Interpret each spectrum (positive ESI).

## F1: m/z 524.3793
strong (>30%): 184.074 [C5H15NO4P+]
medium (5-30%): 185.078
weak (<5%): 125.002
Which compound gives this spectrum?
Ion formula C26H55NO7P+; adduct and structure open. Likely class: Glycerophospholipids. Elutes at 395 s.

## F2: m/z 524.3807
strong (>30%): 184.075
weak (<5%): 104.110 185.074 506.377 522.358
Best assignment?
Ion formula C26H55NO7P+; adduct and structure open. Likely class: Glycerophospholipids. Elutes at 398 s.

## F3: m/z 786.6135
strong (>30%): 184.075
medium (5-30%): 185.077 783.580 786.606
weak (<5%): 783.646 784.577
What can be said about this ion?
Ion formula C44H85NO8P+; adduct and structure open. Elutes at 445 s.

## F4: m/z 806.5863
strong (>30%): 184.074 [C5H15NO4P+]
weak (<5%): 185.077
Identity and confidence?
Ion C46H81NO8P+, likely [M+H]+ of C46H80NO8P; structure open. Likely class: Glycerophospholipids. Elutes at 482 s.

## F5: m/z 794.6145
strong (>30%): 184.076 [C12H10NO+] 185.073 792.554 794.617 [C46H85NO7P+ (precursor)]
medium (5-30%): 104.109 [C5H14NO+] 165.089 165.170 184.045 249.085 283.992 313.101 374.205 377.183 490.063 497.779 651.532 653.544 653.572 750.733 775.042 782.576 791.605
Identity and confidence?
Lipid: PC O-38:5 (C46H84NO7P, [M+H]+). Elutes at 492 s.

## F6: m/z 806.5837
strong (>30%): 184.074 [C5H15NO4P+]
medium (5-30%): 806.572 [C46H81NO8P+ (precursor)]
weak (<5%): 804.607
Identity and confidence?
Ion C46H81NO8P+, likely [M+H]+ of C46H80NO8P; structure open. Likely class: Glycerophospholipids. Elutes at 508 s.

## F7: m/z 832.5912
strong (>30%): 184.074 [C5H15NO4P+] 832.592 [C48H83NO8P+ (precursor)]
medium (5-30%): 185.081 [C9H13O4+] 830.553
weak (<5%): 105.108 165.001 184.034 206.910 245.093 281.111 319.226 347.265 468.299 559.530 560.520 564.006 646.519 649.520 771.507 773.497 774.541 809.466
Best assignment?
phosphatidylcholine; PC 40:7; C48H82NO8P; [M+H]+. Sum composition; the individual chains are not resolved. Elutes at 517 s.

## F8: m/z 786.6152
strong (>30%): 184.074
medium (5-30%): 125.001 [C2H6O4P+] 185.077 783.575 784.197
weak (<5%): 86.095 124.084 369.344 599.493 599.711 600.486 782.585 783.181 784.597
Which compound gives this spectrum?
Ion formula C44H85NO8P+; adduct and structure open. Likely class: Glycerophospholipids. Elutes at 521 s.

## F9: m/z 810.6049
strong (>30%): 184.073 [C5H15NO4P+] 810.605 [C46H85NO8P+ (precursor)]
medium (5-30%): 185.068 477.559 625.517 806.574 807.584 808.588 808.620
weak (<5%): 86.098 [C5H12N+] 223.212 264.274 265.275 271.114 358.228 365.150 444.342 603.600 630.623 686.604 745.272 808.263
Which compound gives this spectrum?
Fragments are those of a phosphatidylcholine. Mass fits PC 38:4, C46H84NO8P, as [M+H]+. Only the total of carbons and double bonds is known. Elutes at 551 s.

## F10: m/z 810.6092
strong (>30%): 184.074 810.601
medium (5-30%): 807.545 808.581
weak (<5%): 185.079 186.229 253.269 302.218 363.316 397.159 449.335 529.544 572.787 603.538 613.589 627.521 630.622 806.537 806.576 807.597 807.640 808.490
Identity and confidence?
Fragments are those of a phosphatidylcholine. Mass fits PC 38:4, C46H84NO8P, as [M+H]+. Elutes at 553 s.

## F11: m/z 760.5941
strong (>30%): 184.071 760.584 [C42H83NO8P+ (precursor)]
medium (5-30%): 161.099 185.065 215.971 215.998 217.009 371.108 373.218 395.173 407.354 [C26H47O3+] 496.398 560.491 627.555 673.608 702.543 [C39H77NO7P+] 704.594 [C40H83NO6P+] 705.544 [C39H78O8P+] 734.554 757.532 758.546 758.617
Which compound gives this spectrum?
Level 3: PC 34:1 | C42H82NO8P | [M+H]+. Elutes at 559 s.

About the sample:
Organism: Homo sapiens
Instrument: maXis
Preparation in this study: Extraction followed a lab SOP for saliva extraction; LC-MS/MS on a maXis instrument.
Study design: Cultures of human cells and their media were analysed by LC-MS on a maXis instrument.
Method: maXis
Material: cell culture
Project: Human cell cultures
MassIVE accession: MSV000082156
